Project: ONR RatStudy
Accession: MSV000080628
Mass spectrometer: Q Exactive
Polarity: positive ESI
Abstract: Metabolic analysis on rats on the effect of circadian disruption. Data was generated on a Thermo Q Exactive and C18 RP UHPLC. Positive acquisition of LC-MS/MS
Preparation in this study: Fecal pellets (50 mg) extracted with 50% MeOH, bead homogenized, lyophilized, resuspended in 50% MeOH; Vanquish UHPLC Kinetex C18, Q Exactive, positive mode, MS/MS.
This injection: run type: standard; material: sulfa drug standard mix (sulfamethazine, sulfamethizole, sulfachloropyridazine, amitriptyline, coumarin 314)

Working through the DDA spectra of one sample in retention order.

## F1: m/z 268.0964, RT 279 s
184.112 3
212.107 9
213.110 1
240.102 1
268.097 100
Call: The ion is C16H14NO3+. Class: Coumarins and derivatives. Confidence 0.99.
Peak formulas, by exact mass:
  184.112 C13H14N+ (C3O3 lost)
  212.107 C14H14NO+ (C2O2 lost)
  240.102 C15H14NO2+ (CO lost)
  268.097 precursor
Possible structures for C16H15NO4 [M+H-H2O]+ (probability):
  Coumarin 343, O=C(O)c1cc2cc3c4c(c2oc1=O)CCCN4CCC3 (0.30)
  not listed (0.70)

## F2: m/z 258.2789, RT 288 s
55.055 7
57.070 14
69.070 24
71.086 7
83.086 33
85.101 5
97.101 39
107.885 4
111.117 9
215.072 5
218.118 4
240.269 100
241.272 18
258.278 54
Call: Ion C16H36NO+, likely [M+H]+ of C16H35NO; structure open. Confidence 0.98.
Peak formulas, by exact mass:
  55.055 C4H7+
  57.070 C4H9+
  69.070 C5H9+ (C11H27NO lost)
  71.086 C5H11+ (C11H25NO lost)
  83.086 C6H11+ (C10H25NO lost)
  85.101 C6H13+ (C10H23NO lost)
  97.101 C7H13+ (C9H23NO lost)
  111.117 C8H15+ (C8H21NO lost)
  240.269 C16H34N+ (H2O lost)
  258.278 precursor
Possible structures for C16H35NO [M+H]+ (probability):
  1-aminohexadecan-2-ol, CCCCCCCCCCCCCCC(O)CN (0.22)
  CCCCCCCCCCCCC(O)CCCN (in silico) (0.03)
  not listed (0.75)

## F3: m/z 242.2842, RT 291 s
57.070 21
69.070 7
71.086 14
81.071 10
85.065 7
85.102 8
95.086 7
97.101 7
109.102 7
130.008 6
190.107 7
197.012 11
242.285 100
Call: The ion is C16H36N+. Confidence 0.97.
Peak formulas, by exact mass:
  57.070 C4H9+ (C12H27N lost)
  69.070 C5H9+ (C11H27N lost)
  71.086 C5H11+ (C11H25N lost)
  85.102 C6H13+ (C10H23N lost)
  97.101 C7H13+ (C9H23N lost)
  242.285 precursor

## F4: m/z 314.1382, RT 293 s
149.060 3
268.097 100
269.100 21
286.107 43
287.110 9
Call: [M+H]+ of C18H19NO4: Coumarin 314, CCOC(=O)c1cc2cc3c4c(c2oc1=O)CCCN4CCC3. Class: Coumarins and derivatives. Confidence 0.95.
Peak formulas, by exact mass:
  268.097 C16H14NO3+ (C2H6O lost)
  286.107 C16H16NO4+ (C2H4 lost)
Possible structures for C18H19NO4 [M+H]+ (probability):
  Coumarin 314, CCOC(=O)c1cc2cc3c4c(c2oc1=O)CCCN4CCC3 (0.95)
  not listed (0.05)

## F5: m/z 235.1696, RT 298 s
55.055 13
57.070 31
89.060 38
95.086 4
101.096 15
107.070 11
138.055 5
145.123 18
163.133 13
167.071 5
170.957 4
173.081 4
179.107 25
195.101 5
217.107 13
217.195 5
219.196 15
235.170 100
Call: Ion C15H23O2+, likely [M+H]+ of C15H22O2; structure open. Confidence 0.97.
Peak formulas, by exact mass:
  55.055 C4H7+ (C11H16O2 lost)
  57.070 C4H9+ (C11H14O2 lost)
  95.086 C7H11+ (C8H12O2 lost)
  101.096 C6H13O+ (C9H10O lost)
  145.123 C8H17O2+ (C7H6 lost)
  179.107 C11H15O2+ (C4H8 lost)
  235.170 precursor
Possible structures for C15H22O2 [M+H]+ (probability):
  3,5-Ditert-butyl-4-hydroxybenzaldehyde, CC(C)(C)c1cc(C=O)cc(C(C)(C)C)c1O (0.07)
  3,5-Di-tert-butylsalicylaldehyde, CC(C)(C)c1cc(C=O)c(O)c(C(C)(C)C)c1 (0.05)
  not listed (0.88)
